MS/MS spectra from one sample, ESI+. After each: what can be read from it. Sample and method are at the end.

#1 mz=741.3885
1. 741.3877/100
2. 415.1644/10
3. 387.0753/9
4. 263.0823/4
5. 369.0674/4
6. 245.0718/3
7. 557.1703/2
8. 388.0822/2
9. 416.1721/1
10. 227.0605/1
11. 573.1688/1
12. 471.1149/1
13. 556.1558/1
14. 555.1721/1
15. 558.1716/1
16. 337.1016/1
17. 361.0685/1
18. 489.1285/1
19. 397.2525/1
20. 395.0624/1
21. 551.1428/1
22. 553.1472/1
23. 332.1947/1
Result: C41H48F3N8O2+ fits the precursor and fragments; [M+H]+ of C41H47F3N8O2. Structure not assigned. It comes off at 3.6 min.
Peaks:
- 471.1149: C23H13F2N8O2+
- 489.1285: C25H16F3N6O2+
- 557.1703: C28H20F3N8O2+ (loss of C13H28)
- 741.3877: C41H48F3N8O2+ (precursor)

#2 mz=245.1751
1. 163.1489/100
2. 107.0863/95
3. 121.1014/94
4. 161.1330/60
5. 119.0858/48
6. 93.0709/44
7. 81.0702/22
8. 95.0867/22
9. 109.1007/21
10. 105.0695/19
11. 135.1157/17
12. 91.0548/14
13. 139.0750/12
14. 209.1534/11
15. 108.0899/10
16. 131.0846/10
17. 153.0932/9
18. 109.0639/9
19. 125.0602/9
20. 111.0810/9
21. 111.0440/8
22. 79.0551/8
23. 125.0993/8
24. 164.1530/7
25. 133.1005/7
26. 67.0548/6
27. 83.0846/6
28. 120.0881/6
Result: C13H25O4+; most likely C13H24O4 as [M+H]+. No structure assigned. Class: Prenol lipids. Confidence 0.95. It comes off at 3.3 min.
Peaks:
- 67.0548: C5H7+ (loss of C8H18O4)
- 79.0551: C6H7+ (loss of C7H18O4)
- 81.0702: C6H9+ (loss of C7H16O4)
- 91.0548: C7H7+ (loss of C6H18O4)
- 93.0709: C7H9+ (loss of C6H16O4)
- 95.0867: C7H11+ (loss of C6H14O4)
- 105.0695: C8H9+ (loss of C5H16O4)
- 107.0863: C8H11+ (loss of C5H14O4)
- 109.1007: C8H13+ (loss of C5H12O4)
- 111.0440: C6H7O2+ (loss of C7H18O2)
- 111.0810: C7H11O+ (loss of C6H14O3)
- 119.0858: C9H11+ (loss of C4H14O4)
- 121.1014: C9H13+ (loss of C4H12O4)
- 125.0602: C7H9O2+ (loss of C6H16O2)
- 133.1005: C10H13+ (loss of C3H12O4)
- 161.1330: C12H17+ (loss of CH8O4)
- 163.1489: C12H19+ (loss of CH6O4)
- 209.1534: C13H21O2+ (loss of 2 H2O)

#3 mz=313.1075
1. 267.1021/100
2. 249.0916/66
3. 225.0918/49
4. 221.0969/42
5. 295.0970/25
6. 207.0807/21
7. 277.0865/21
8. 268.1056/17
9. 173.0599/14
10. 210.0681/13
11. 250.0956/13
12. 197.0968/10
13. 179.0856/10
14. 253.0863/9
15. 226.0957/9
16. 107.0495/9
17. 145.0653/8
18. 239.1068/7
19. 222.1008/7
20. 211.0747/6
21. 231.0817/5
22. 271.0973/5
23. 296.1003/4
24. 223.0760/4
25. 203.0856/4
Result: The ion is C18H17O5+. Confidence 1.00. It comes off at 3.7 min.
Peaks:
- 107.0495: C7H7O+
- 145.0653: C10H9O+ (loss of C8H8O4)
- 173.0599: C11H9O2+ (loss of C7H8O3)
- 179.0856: C14H11+ (loss of C4H6O5)
- 197.0968: C14H13O+ (loss of C4H4O4)
- 203.0856: C16H11+ (loss of C2H6O5)
- 207.0807: C15H11O+ (loss of C3H6O4)
- 210.0681: C14H10O2+•
- 211.0747: C14H11O2+ (loss of C4H6O3)
- 221.0969: C16H13O+ (loss of C2H4O4)
- 223.0760: C15H11O2+ (loss of C3H6O3)
- 225.0918: C15H13O2+ (loss of C3H4O3)
- 231.0817: C17H11O+ (loss of CH6O4)
- 239.1068: C16H15O2+ (loss of C2H2O3)
- 249.0916: C17H13O2+ (loss of CH2O2 + H2O)
- 253.0863: C16H13O3+ (loss of C2H4O2)
- 267.1021: C17H15O3+ (loss of CH2O2)
- 271.0973: C16H15O4+ (loss of C2H2O)
- 277.0865: C18H13O3+ (loss of 2 H2O)
- 295.0970: C18H15O4+ (loss of H2O)

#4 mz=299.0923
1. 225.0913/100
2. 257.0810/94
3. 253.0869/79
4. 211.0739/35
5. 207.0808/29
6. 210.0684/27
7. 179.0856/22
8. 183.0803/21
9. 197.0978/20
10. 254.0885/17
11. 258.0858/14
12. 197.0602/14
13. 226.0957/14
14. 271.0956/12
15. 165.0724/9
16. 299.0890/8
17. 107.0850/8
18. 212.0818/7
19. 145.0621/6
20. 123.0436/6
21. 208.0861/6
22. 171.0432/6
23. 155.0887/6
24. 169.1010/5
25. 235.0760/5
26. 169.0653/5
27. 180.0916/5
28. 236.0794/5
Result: The ion is C17H15O5+. Confidence 1.00. It comes off at 3.6 min.
Peaks:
- 169.0653: C12H9O+ (loss of C5H6O4)
- 169.1010: C13H13+ (loss of C4H2O5)
- 179.0856: C14H11+ (loss of C3H4O5)
- 183.0803: C13H11O+ (loss of C4H4O4)
- 197.0602: C13H9O2+ (loss of C4H6O3)
- 197.0978: C14H13O+ (loss of C3H2O4)
- 207.0808: C15H11O+ (loss of C2H4O4)
- 210.0684: C14H10O2+•
- 225.0913: C15H13O2+ (loss of C2H2O3)
- 235.0760: C16H11O2+ (loss of CH2O2 + H2O)
- 253.0869: C16H13O3+ (loss of CH2O2)
- 257.0810: C15H13O4+ (loss of C2H2O)
- 271.0956: C16H15O4+ (loss of CO)
- 299.0890: C17H15O5+ (precursor)

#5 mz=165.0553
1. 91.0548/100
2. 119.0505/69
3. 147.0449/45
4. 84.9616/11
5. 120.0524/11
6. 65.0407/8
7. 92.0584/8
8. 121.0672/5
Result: The ion is C9H9O3+. Class: Cinnamic acids and derivatives. Confidence 1.00. It comes off at 3.0 min.
Peaks:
- 91.0548: C7H7+ (loss of C2H2O3)
- 119.0505: C8H7O+ (loss of CH2O2)
- 147.0449: C9H7O2+ (loss of H2O)

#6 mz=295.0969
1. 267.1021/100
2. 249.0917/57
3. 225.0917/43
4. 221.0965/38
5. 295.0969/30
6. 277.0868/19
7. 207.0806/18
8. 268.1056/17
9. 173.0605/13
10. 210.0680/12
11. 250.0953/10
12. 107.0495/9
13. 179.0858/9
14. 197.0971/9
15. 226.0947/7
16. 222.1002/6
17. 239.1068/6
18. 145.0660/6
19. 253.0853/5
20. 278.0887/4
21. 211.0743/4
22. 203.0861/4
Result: The ion is C18H15O4+. Confidence 1.00. It comes off at 3.7 min.
Peaks:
- 107.0495: C7H7O+ (loss of C11H8O3)
- 145.0660: C10H9O+ (loss of C8H6O3)
- 173.0605: C11H9O2+ (loss of C7H6O2)
- 179.0858: C14H11+ (loss of C4H4O4)
- 197.0971: C14H13O+ (loss of C4H2O3)
- 203.0861: C16H11+ (loss of C2H4O4)
- 207.0806: C15H11O+ (loss of C3H4O3)
- 210.0680: C14H10O2+•
- 221.0965: C16H13O+ (loss of C2H2O3)
- 225.0917: C15H13O2+ (loss of C3H2O2)
- 239.1068: C16H15O2+ (loss of C2O2)
- 249.0917: C17H13O2+ (loss of CH2O2)
- 253.0853: C16H13O3+ (loss of C2H2O)
- 267.1021: C17H15O3+ (loss of CO)
- 277.0868: C18H13O3+ (loss of H2O)
- 295.0969: C18H15O4+ (precursor)

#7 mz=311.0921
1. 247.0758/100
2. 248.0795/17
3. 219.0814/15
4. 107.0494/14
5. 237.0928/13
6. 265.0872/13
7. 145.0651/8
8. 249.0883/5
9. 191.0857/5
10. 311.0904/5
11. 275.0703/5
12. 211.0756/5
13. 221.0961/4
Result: The ion is C18H15O5+. Confidence 1.00. It comes off at 3.5 min.
Peaks:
- 107.0494: C7H7O+
- 145.0651: C10H9O+ (loss of C8H6O4)
- 191.0857: C15H11+ (loss of C3H4O5)
- 211.0756: C14H11O2+ (loss of C4H4O3)
- 219.0814: C16H11O+ (loss of C2H4O4)
- 221.0961: C16H13O+ (loss of C2H2O4)
- 237.0928: C16H13O2+ (loss of C2H2O3)
- 247.0758: C17H11O2+ (loss of CH2O2 + H2O)
- 265.0872: C17H13O3+ (loss of CH2O2)
- 275.0703: C18H11O3+ (loss of 2 H2O)
- 311.0904: C18H15O5+ (precursor)

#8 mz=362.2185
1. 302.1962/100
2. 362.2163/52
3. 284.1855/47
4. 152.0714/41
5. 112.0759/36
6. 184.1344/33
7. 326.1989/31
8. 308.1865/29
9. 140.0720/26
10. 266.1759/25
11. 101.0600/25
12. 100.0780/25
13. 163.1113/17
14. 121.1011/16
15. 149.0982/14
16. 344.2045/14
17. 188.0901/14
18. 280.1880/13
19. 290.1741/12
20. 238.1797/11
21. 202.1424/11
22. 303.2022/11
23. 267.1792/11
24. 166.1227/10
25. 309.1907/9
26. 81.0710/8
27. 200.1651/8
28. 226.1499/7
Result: C17H32NO7+; most likely C17H31NO7 as [M+H]+. No structure assigned. Confidence 0.97. It comes off at 3.1 min.
Peaks:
- 81.0710: C6H9+
- 101.0600: C5H9O2+
- 112.0759: C6H10NO+
- 121.1011: C9H13+
- 140.0720: C7H10NO2+
- 152.0714: C8H10NO2+
- 163.1113: C11H15O+ (loss of C6H17NO6)
- 166.1227: C10H16NO+ (loss of C7H16O6)
- 184.1344: C10H18NO2+ (loss of C7H14O5)
- 200.1651: C11H22NO2+ (loss of C6H10O5)
- 238.1797: C14H24NO2+ (loss of C3H8O5)
- 266.1759: C15H24NO3+ (loss of C2H8O4)
- 284.1855: C15H26NO4+ (loss of C2H6O3)
- 302.1962: C15H28NO5+ (loss of C2H4O2)
- 308.1865: C17H26NO4+ (loss of 3 H2O)
- 326.1989: C17H28NO5+ (loss of 2 H2O)
- 362.2163: C17H32NO7+ (precursor)

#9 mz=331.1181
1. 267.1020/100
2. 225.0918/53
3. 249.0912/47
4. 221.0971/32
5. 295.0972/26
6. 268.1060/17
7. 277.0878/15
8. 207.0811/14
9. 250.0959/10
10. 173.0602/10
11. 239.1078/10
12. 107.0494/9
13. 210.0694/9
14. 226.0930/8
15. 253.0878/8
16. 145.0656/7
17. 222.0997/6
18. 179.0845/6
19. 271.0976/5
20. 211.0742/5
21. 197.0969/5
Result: C18H19O6+; most likely C18H18O6 as [M+H]+. No structure assigned. Confidence 1.00. It comes off at 3.8 min.
Peaks:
- 107.0494: C7H7O+
- 145.0656: C10H9O+ (loss of C8H10O5)
- 173.0602: C11H9O2+ (loss of C7H10O4)
- 197.0969: C14H13O+ (loss of C4H6O5)
- 207.0811: C15H11O+ (loss of C3H8O5)
- 221.0971: C16H13O+ (loss of C2H6O5)
- 225.0918: C15H13O2+ (loss of C3H6O4)
- 239.1078: C16H15O2+ (loss of C2H4O4)
- 249.0912: C17H13O2+ (loss of CH6O4)
- 253.0878: C16H13O3+ (loss of C2H6O3)
- 267.1020: C17H15O3+ (loss of CH2O2 + H2O)
- 271.0976: C16H15O4+ (loss of C2H4O2)
- 277.0878: C18H13O3+ (loss of 3 H2O)
- 295.0972: C18H15O4+ (loss of 2 H2O)

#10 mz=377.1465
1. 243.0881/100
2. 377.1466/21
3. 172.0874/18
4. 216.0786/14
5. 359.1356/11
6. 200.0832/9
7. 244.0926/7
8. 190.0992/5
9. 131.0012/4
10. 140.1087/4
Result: Tentative: Riboflavin (C17H20N4O6, [M+H]+), Cc1cc2nc3c(=O)[nH]c(=O)nc-3n(CC(O)C(O)C(O)CO)c2cc1C, or a close isomer. It comes off at 2.9 min.
Peaks:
- 172.0874: C10H10N3+
- 200.0832: C11H10N3O+ (loss of C6H11NO5)
- 359.1356: C17H19N4O5+ (loss of H2O)
- 377.1466: C17H21N4O6+ (precursor)

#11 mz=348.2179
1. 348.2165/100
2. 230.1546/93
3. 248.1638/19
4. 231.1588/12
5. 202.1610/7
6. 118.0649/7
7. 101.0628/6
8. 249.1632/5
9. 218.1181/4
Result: The ion is C20H30NO4+. Confidence 0.99. It comes off at 3.8 min.
Peaks:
- 118.0649: C8H8N+
- 218.1181: C13H16NO2+ (loss of C7H14O2)
- 230.1546: C15H20NO+ (loss of C5H10O3)
- 248.1638: C15H22NO2+ (loss of C5H8O2)
- 249.1632: C19H21+ (loss of CH9NO4)
- 348.2165: C20H30NO4+ (precursor)

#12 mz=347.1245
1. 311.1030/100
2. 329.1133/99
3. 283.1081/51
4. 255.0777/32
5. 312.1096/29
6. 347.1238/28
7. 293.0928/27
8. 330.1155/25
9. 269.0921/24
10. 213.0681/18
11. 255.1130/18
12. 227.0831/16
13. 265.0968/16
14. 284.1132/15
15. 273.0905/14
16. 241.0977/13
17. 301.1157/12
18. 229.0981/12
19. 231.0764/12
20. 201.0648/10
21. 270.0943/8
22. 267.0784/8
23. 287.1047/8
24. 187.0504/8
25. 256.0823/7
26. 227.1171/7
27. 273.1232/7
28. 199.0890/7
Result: C17H19N2O6+; most likely C17H18N2O6 as [M+H]+. No structure assigned. Confidence 0.86. It comes off at 3.5 min.
Peaks:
- 187.0504: C10H7N2O2+ (loss of C7H12O4)
- 227.0831: C13H11N2O2+ (loss of C4H8O4)
- 227.1171: C14H15N2O+ (loss of C3H4O5)
- 229.0981: C13H13N2O2+ (loss of C4H6O4)
- 231.0764: C12H11N2O3+ (loss of C5H8O3)
- 241.0977: C14H13N2O2+ (loss of C3H6O4)
- 255.0777: C14H11N2O3+ (loss of C3H8O3)
- 255.1130: C15H15N2O2+ (loss of C2H4O4)
- 265.0968: C16H13N2O2+ (loss of CH6O4)
- 267.0784: C15H11N2O3+ (loss of C2H8O3)
- 269.0921: C15H13N2O3+ (loss of C2H6O3)
- 273.1232: C15H17N2O3+ (loss of C2H2O3)
- 283.1081: C16H15N2O3+ (loss of CH2O2 + H2O)
- 287.1047: C15H15N2O4+ (loss of C2H4O2)
- 293.0928: C17H13N2O3+ (loss of 3 H2O)
- 311.1030: C17H15N2O4+ (loss of 2 H2O)
- 312.1096: C17H16N2O4+•
- 329.1133: C17H17N2O5+ (loss of H2O)
- 347.1238: C17H19N2O6+ (precursor)
Ranked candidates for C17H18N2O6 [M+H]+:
- O=Cc1cc(CCC(=O)O)c(Cc2[nH]c(C=O)cc2CCC(=O)O)[nH]1 (0.20)
- not listed (0.80)

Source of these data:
Source: Rhinoceros unicornis
Instrument: maXis
Preparation in this study: Fecal samples extracted with standard methanol extraction; Bruker maXis Impact QTOF, C18 reversed-phase UHPLC, positive polarity LC-MS/MS.
Study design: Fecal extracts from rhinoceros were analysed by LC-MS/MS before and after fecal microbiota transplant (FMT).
Extract: methanol
Material: feces
Method: maXis C18 UHPLC positive
Study: SD Zoo - Rhino FMT - Maxis
